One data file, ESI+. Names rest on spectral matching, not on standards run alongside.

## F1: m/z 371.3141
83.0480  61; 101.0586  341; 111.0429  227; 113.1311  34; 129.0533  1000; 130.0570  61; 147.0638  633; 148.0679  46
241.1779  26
[M+H]+ of Di(2-ethylhexyl) adipate (C22H42O4); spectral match. C(C)C(CCCC)COC(=O)CCCCC(=O)OCC(CC)CCCC. Class: Lipids and lipid-like molecules / Fatty Acyls. Retention 463 s.

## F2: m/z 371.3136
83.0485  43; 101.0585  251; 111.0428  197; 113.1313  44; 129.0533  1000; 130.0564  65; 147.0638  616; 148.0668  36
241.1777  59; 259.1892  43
Neutral formula C22H42O4 ([M+H]+); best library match Di(2-ethylhexyl) adipate, SMILES CCCCC(CC)COC(=O)CCCCC(=O)OCC(CC)CCCC. Isomers are not excluded. Belongs to Lipids and lipid-like molecules > Fatty Acyls. Retention 462 s.

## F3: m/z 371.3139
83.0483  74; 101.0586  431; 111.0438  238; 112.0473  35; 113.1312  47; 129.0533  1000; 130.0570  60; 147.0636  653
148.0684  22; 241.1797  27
Formula C22H42O4, ion [M+H]+. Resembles Di(2-ethylhexyl) adipate (CCCCC(CC)COC(=O)CCCCC(=O)OCC(CC)CCCC) but not peak for peak; possibly an isomer. Retention 464 s.

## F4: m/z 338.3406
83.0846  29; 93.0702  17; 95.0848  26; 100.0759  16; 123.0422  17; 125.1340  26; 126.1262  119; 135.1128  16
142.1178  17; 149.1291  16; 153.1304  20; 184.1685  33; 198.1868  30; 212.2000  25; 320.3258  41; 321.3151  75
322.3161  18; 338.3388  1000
Composition C22H44NO+; not identified further. (p = 0.91). Retention 526 s.

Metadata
Mass spectrometer: maXis
Run type: blank
Method: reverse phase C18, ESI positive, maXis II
Data set: twin study
Accession: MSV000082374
